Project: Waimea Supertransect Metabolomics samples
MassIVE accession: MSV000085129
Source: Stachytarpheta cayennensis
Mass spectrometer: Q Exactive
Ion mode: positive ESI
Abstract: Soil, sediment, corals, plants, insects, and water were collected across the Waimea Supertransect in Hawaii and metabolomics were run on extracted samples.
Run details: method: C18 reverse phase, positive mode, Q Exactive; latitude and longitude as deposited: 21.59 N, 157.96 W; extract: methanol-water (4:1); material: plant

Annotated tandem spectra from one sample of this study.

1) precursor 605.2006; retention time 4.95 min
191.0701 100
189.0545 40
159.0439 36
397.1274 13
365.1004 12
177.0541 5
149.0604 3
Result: Unassigned.

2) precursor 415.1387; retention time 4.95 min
191.0701 100 C11H11O3+
159.0439 38 C10H7O2+
189.0544 20 C11H9O3+
397.1277 19 C22H21O7+ loss of H2O
365.1015 14 C21H17O6+ loss of CH6O2
190.0623 10 C11H10O3+•
415.1384 6 C22H23O8+ (precursor)
175.0387 6 C10H7O3+
207.0649 6 C11H11O4+
131.0491 6 C9H7O+
305.0804 5 C19H13O4+
277.0854 5 C18H13O3+
177.0544 4 C10H9O3+
337.1066 3
119.0856 3
Result: Composition C22H23O8+; not identified further. (p = 1.00)

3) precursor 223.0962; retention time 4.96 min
177.0544 100 C10H9O3+ loss of C2H6O
131.0490 84 C9H7O+ loss of C3H8O3
191.0700 70 C11H11O3+ loss of CH4O
159.0439 61 C10H7O2+ loss of C2H8O2
223.0961 21 C12H15O4+ (precursor)
103.0545 15 C8H7+
163.0751 11 C10H11O2+ loss of C2H4O2
123.0805 7 C8H11O+
91.0546 4 C7H7+
Result: Composition C12H15O4+; not identified further. (p = 1.00)

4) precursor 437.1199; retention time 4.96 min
229.0470 100 C11H10NaO4+
191.0701 69 C11H11O3+
223.0962 50 C12H15O4+
405.0936 36
177.0542 35 C10H9O3+
197.0208 34 C10H6NaO3+
215.0309 26 C10H8NaO4+
159.0440 26 C10H7O2+
198.0287 22 C10H7NaO3+•
373.0665 21
231.0619 21
189.0544 20 C11H9O3+
245.0776 19
437.1219 16 C22H22NaO8+ (precursor)
254.0543 15 C13H11NaO4+•
199.0370 15 C10H8NaO3+
131.0493 14 C9H7O+
377.0996 14 C20H18NaO6+ loss of C2H4O2
Result: C22H22NaO8+; most likely C22H22O8 as [M+Na]+. No structure assigned. (p = 0.97)

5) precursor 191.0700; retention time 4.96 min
159.0439 100 C10H7O2+ loss of CH4O
191.0701 70 C11H11O3+ (precursor)
131.0491 32 C9H7O+ loss of C2H4O2
103.0545 11 C8H7+ loss of C3H4O3
119.0856 6 C9H11+ loss of C2O3
135.0804 5 C9H11O+ loss of C2O2
163.0751 4 C10H11O2+ loss of CO
177.0545 4
95.0495 3
91.0546 3
Result: Composition C11H11O3+; not identified further. (p = 1.00)

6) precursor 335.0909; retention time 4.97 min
335.0908 100 C20H15O5+ (precursor)
307.0963 51 C19H15O4+ loss of CO
279.1017 37 C18H15O3+ loss of C2O2
289.0848 18
273.0906 14 C19H13O2+ loss of CH2O3
189.0541 13 C11H9O3+
264.0779 12 C17H12O3+•
292.0725 12 C18H12O4+•
251.1058 9
261.0909 8 C18H13O2+ loss of C2H2O3
233.0961 7 C17H13O+
205.1010 7 C16H13+
278.0935 7 C18H14O3+•
217.1003 6
263.1052 6
317.0806 5 C20H13O4+ loss of H2O
219.0805 4 C16H11O+
159.0442 4 C10H7O2+
Result: C20H15O5+; most likely C20H14O5 as [M+H]+. No structure assigned. (p = 0.94)

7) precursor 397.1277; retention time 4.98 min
191.0700 100 C11H11O3+
159.0439 48 C10H7O2+
189.0545 32 C11H9O3+
365.1015 9 C21H17O6+ loss of CH4O
190.0623 9
131.0491 8 C9H7O+
397.1277 7 C22H21O7+ (precursor)
175.0388 4
119.0856 4
Result: Composition C22H21O7+; not identified further. (p = 0.99)

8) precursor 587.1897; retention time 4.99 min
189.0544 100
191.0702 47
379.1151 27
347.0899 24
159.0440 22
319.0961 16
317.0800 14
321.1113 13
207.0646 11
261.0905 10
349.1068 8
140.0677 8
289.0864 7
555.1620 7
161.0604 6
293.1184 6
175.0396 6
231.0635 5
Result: Unassigned.

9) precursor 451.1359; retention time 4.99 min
245.0781 100 C12H14NaO4+
451.1358 73 C23H24NaO8+ (precursor)
379.1512 51 C21H24NaO5+ loss of C2O3
375.1200 47 C21H20NaO5+ loss of C2H4O3
217.0833 26 C11H14NaO3+
407.1471 24 C22H24NaO6+ loss of CO2
213.0518 21 C11H10NaO3+
393.1308 21 C21H22NaO6+ loss of C2H2O2
229.0473 18 C11H10NaO4+
377.1330 9
391.1133 6
363.1195 6
198.0293 6
419.1104 6 C22H20NaO7+ loss of CH4O
364.1260 5
395.1463 4 C21H24NaO6+ loss of C2O2
423.1410 3
191.0708 3
Result: C23H24NaO8+; most likely C23H24O8 as [M+Na]+. No structure assigned. (p = 0.92)

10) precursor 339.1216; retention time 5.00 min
279.1011 100 C18H15O3+ loss of C2H4O2
251.1062 90 C17H15O2+ loss of C3H4O3
191.0701 72 C11H11O3+
189.0546 66 C11H9O3+
307.0957 63
223.1116 58 C16H15O+
261.0906 58 C18H13O2+ loss of C2H6O3
233.0957 52 C17H13O+
311.1268 47
339.1212 46 C20H19O5+ (precursor)
195.1166 38 C15H15+
159.0439 29 C10H7O2+
293.1162 27
321.1121 26 C20H17O4+ loss of H2O
205.1012 24 C16H13+
165.0697 24 C13H9+
289.0853 23 C19H13O3+ loss of CH6O2
235.1114 21 C17H15O+
Result: Composition C20H19O5+; not identified further. (p = 1.00).
Structure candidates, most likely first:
- Methyl tanshinonate, COC(=O)C1(C)CCCc2c1ccc1c2C(=O)C(=O)c2c(C)coc2-1 as [M+H]+: 19%
- COC(=O)c1cc(C)c2c3c1C(=O)CC14C(=O)OC(CC1C)C(C2)C34O as [M+H-H2O]+: 8%
- C=C1C(=O)C23CC1(O)CCC2C12C=CC(O)C(C)(C(=O)O1)C2C3C(=O)OC as [M+H-2H2O]+: 3%
- not listed: 70%

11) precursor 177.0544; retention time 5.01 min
149.0596 100 C9H9O2+ loss of CO
93.0703 41 C7H9+ loss of C3O3
177.0544 29 C10H9O3+ (precursor)
121.0649 23 C8H9O+ loss of C2O2
91.0547 15 C7H7+ loss of C3H2O3
95.0495 6 C6H7O+ loss of C4H2O2
105.0702 4
103.0545 3
Result: Composition C10H9O3+; not identified further. (p = 1.00)

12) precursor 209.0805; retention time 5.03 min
149.0595 100 C9H9O2+ loss of C2H4O2
177.0544 70 C10H9O3+ loss of CH4O
191.0700 24 C11H11O3+ loss of H2O
93.0703 17 C7H9+
121.0649 15 C8H9O+ loss of C3H4O3
159.0438 13 C10H7O2+ loss of CH6O2
84.9602 7
91.0546 6 C7H7+
195.0650 5 C10H11O4+ loss of CH2
131.0491 4 C9H7O+ loss of C2H6O3
Result: Composition C11H13O4+; not identified further. (p = 1.00)

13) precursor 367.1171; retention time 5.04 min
335.0909 100 C20H15O5+ loss of CH4O
189.0544 41 C11H9O3+
307.0959 36 C19H15O4+ loss of C2H4O2
367.1170 26 C21H19O6+ (precursor)
203.0699 23 C12H11O3+
279.1013 20 C18H15O3+ loss of C3H4O3
339.1226 11 C20H19O5+ loss of CO
289.0846 11
223.1117 10 C16H15O+
191.0700 10 C11H11O3+
349.1063 8
261.0905 7 C18H13O2+
263.1064 7 C18H15O2+
273.0912 7 C19H13O2+ loss of C2H6O4
203.0336 6 C11H7O4+
233.0962 6 C17H13O+
275.0699 5 C18H11O3+ loss of C3H8O3
303.0646 5 C19H11O4+ loss of C2H8O2
Result: Composition C21H19O6+; not identified further. (p = 0.99)

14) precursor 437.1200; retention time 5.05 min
229.0469 100 C11H10NaO4+
197.0207 56 C10H6NaO3+
191.0701 29 C11H11O3+
231.0625 19 C11H12NaO4+
373.0676 15
199.0364 14 C10H8NaO3+
419.1089 10
198.0285 9
405.0936 9
159.0440 7 C10H7O2+
189.0544 6 C11H9O3+
387.0834 5
377.0989 5 C20H18NaO6+ loss of C2H4O2
437.1201 4 C22H22NaO8+ (precursor)
213.0518 4
211.0362 3
Result: C22H22NaO8+; most likely C22H22O8 as [M+Na]+. No structure assigned. (p = 0.92)

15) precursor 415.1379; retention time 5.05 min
191.0700 100 C11H11O3+
159.0439 40 C10H7O2+
189.0544 25 C11H9O3+
397.1276 18 C22H21O7+ loss of H2O
190.0622 16 C11H10O3+•
365.1014 14 C21H17O6+ loss of CH6O2
415.1381 7 C22H23O8+ (precursor)
175.0388 6 C10H7O3+
207.0649 6 C11H11O4+
131.0490 5 C9H7O+
305.0802 4
147.0438 3
277.0855 3
Result: Composition C22H23O8+; not identified further. (p = 1.00)

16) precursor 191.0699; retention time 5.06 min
159.0438 100 C10H7O2+ loss of CH4O
191.0700 70 C11H11O3+ (precursor)
131.0491 22 C9H7O+ loss of C2H4O2
119.0856 7 C9H11+ loss of C2O3
103.0545 7 C8H7+ loss of C3H4O3
95.0495 4 C6H7O+ loss of C5H4O2
Result: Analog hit: Sinapyl alcohol | COc1cc(C=CCO)cc(OC)c1O | [M+H-H2O]+ | delta -2.0157 | -H2. That gives C11H11O3+. The formula is firmer than the structure. Possibly an in-source product of 10.

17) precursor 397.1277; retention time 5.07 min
191.0700 100 C11H11O3+
159.0439 42 C10H7O2+
189.0544 33 C11H9O3+
365.1015 10 C21H17O6+ loss of CH4O
131.0491 7 C9H7O+
397.1275 6 C22H21O7+ (precursor)
190.0620 3
Result: Composition C22H21O7+; not identified further. (p = 0.99)

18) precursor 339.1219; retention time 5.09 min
189.0544 100 C11H9O3+
279.1016 87 C18H15O3+ loss of C2H4O2
251.1062 78 C17H15O2+ loss of C3H4O3
191.0700 72 C11H11O3+
139.0389 54 C7H7O3+
307.0950 44
223.1113 41 C16H15O+
339.1227 39 C20H19O5+ (precursor)
311.1262 38
283.1323 32 C18H19O3+ loss of C2O2
131.0489 29 C9H7O+
159.0441 27 C10H7O2+
261.0911 26 C18H13O2+ loss of C2H6O3
279.0656 26 C17H11O4+ loss of C3H8O
233.0952 24
237.0905 22 C16H13O2+
293.1174 20 C19H17O3+ loss of CH2O2
235.1109 18
Result: Composition C20H19O5+; not identified further. (p = 0.99)

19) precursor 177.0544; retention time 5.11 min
149.0595 100 C9H9O2+ loss of CO
93.0703 46 C7H9+ loss of C3O3
177.0544 37 C10H9O3+ (precursor)
121.0648 26 C8H9O+ loss of C2O2
91.0546 16 C7H7+ loss of C3H2O3
95.0495 8 C6H7O+ loss of C4H2O2
105.0701 6 C8H9+ loss of C2O3
131.0490 6 C9H7O+ loss of CH2O2
103.0544 4 C8H7+ loss of C2H2O3
Result: Composition C10H9O3+; not identified further. Class: Benzofurans. (p = 1.00)

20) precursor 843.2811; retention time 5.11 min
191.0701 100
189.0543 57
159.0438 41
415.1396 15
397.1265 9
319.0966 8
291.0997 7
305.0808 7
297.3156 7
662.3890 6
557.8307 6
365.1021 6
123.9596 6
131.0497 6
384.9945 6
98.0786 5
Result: Not annotated.

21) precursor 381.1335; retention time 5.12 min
349.1065 100 C21H17O5+ loss of CH4O
321.1115 97
203.0699 59 C12H11O3+
293.1165 55
289.0853 44 C19H13O3+ loss of C3H8O3
261.0903 37 C18H13O2+
317.0804 26 C20H13O4+ loss of C2H8O2
233.0959 20 C17H13O+
281.1164 20
367.1158 18
191.0705 16 C11H11O3+
205.1015 16 C16H13+
217.0484 15
381.1331 14 C22H21O6+ (precursor)
273.0916 12 C19H13O2+
278.0930 11
307.0951 10
245.0959 9 C18H13O+
Result: Composition C22H21O6+; not identified further. (p = 0.99)

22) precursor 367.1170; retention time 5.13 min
335.0908 100 C20H15O5+ loss of CH4O
189.0544 91 C11H9O3+
307.0959 34 C19H15O4+ loss of C2H4O2
279.1011 21 C18H15O3+ loss of C3H4O3
203.0336 16 C11H7O4+
289.0852 13 C19H13O3+ loss of C2H6O3
191.0700 11 C11H11O3+
163.0751 10 C10H11O2+
261.0905 9 C18H13O2+
273.0905 7 C19H13O2+ loss of C2H6O4
263.1063 7 C18H15O2+
317.0802 6 C20H13O4+ loss of CH6O2
367.1172 6 C21H19O6+ (precursor)
292.0724 5
159.0437 5 C10H7O2+
131.0490 5 C9H7O+
264.0777 5
233.0957 5 C17H13O+
Result: Composition C21H19O6+; not identified further. (p = 0.99)

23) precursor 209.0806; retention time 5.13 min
149.0596 100 C9H9O2+ loss of C2H4O2
177.0544 73 C10H9O3+ loss of CH4O
93.0703 18 C7H9+
191.0701 18 C11H11O3+ loss of H2O
84.9602 18
121.0648 17 C8H9O+ loss of C3H4O3
195.0650 11 C10H11O4+ loss of CH2
159.0438 11 C10H7O2+ loss of CH6O2
131.0491 7 C9H7O+ loss of C2H6O3
91.0546 6 C7H7+
209.0813 5 C11H13O4+ (precursor)
125.9862 4
135.0440 3
Result: Composition C11H13O4+; not identified further. (p = 1.00)

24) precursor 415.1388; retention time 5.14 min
191.0700 100 C11H11O3+
159.0439 40 C10H7O2+
189.0544 24 C11H9O3+
397.1276 18 C22H21O7+ loss of H2O
207.0650 17 C11H11O4+
365.1014 15 C21H17O6+ loss of CH6O2
190.0622 11 C11H10O3+•
175.0388 9 C10H7O3+
147.0439 8 C9H7O2+
131.0490 7 C9H7O+
415.1377 6 C22H23O8+ (precursor)
119.0857 5 C9H11+
305.0802 5 C19H13O4+
277.0857 4 C18H13O3+
193.0494 4
333.0756 3
Result: Composition C22H23O8+; not identified further. (p = 1.00)

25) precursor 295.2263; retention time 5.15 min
277.2158 100 C18H29O2+ loss of H2O
125.0962 69 C8H13O+
97.1016 67 C7H13+
93.0703 53 C7H9+
107.0858 52 C8H11+
90.9770 45
81.0705 42 C6H9+
235.1115 36
151.1117 33 C10H15O+
79.0548 32 C6H7+
109.1014 30 C8H13+
121.1011 29 C9H13+
95.0858 27 C7H11+
135.1167 26 C10H15+
83.0861 24 C6H11+
147.1165 24 C11H15+
105.0701 21 C8H9+
91.0546 21 C7H7+
Result: Composition C18H31O3+; not identified further. (p = 1.00)

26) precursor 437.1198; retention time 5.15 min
229.0468 100 C11H10NaO4+
197.0210 41 C10H6NaO3+
231.0624 23 C11H12NaO4+
373.0692 16
198.0287 15 C10H7NaO3+•
199.0365 15 C10H8NaO3+
191.0701 14 C11H11O3+
405.0941 12 C21H18NaO7+ loss of CH4O
189.0549 11 C11H9O3+
437.1222 9 C22H22NaO8+ (precursor)
377.1018 8 C22H17O6+ loss of H5NaO2
419.1105 6 C22H20NaO7+ loss of H2O
202.0601 5
159.0438 5 C10H7O2+
387.0841 4
211.0372 4 C11H8NaO3+
276.0765 4
230.0553 4
Result: C22H22NaO8+; most likely C22H22O8 as [M+Na]+. No structure assigned. (p = 0.92)

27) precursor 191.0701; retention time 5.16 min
159.0439 100 C10H7O2+ loss of CH4O
191.0700 71 C11H11O3+ (precursor)
131.0491 28 C9H7O+ loss of C2H4O2
103.0545 8 C8H7+ loss of C3H4O3
119.0856 7 C9H11+ loss of C2O3
95.0495 4 C6H7O+ loss of C5H4O2
135.0804 3
91.0546 3
132.0569 3
Result: Composition C11H11O3+; not identified further. (p = 1.00)

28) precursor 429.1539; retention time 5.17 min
191.0700 100 C11H11O3+
159.0439 38 C10H7O2+
189.0544 33 C11H9O3+
221.0804 33 C12H13O4+
190.0622 31 C11H10O3+•
397.1277 23 C22H21O7+ loss of CH4O
365.1015 22 C21H17O6+ loss of C2H8O2
161.0595 9 C10H9O2+
175.0388 7 C10H7O3+
347.0910 7 C21H15O5+ loss of C2H10O3
193.0858 6 C11H13O3+
131.0490 6 C9H7O+
337.1064 4
207.0650 4
165.0908 4
379.1173 3
319.0965 3
429.1537 3 C23H25O8+ (precursor)
Result: C23H25O8+; most likely C23H24O8 as [M+H]+. No structure assigned. (p = 0.88).
Structure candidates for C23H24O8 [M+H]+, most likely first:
- COC(=O)C=Cc1ccc(OCOc2ccc(C=CC(=O)OC)cc2OC)c(OC)c1: 18%
- COC(=O)C=Cc1cc(OC)c2c(c1)C(C(=O)OC)C(c1ccc(OC)c(OC)c1)O2: 7%
- not listed: 75%

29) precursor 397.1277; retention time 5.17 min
191.0701 100 C11H11O3+
159.0439 50 C10H7O2+
189.0545 31 C11H9O3+
365.1016 9 C21H17O6+ loss of CH4O
190.0623 9
131.0491 8 C9H7O+
175.0388 4 C10H7O3+
119.0857 4 C9H11+
397.1277 4 C22H21O7+ (precursor)
Result: Composition C22H21O7+; not identified further. (p = 0.99)
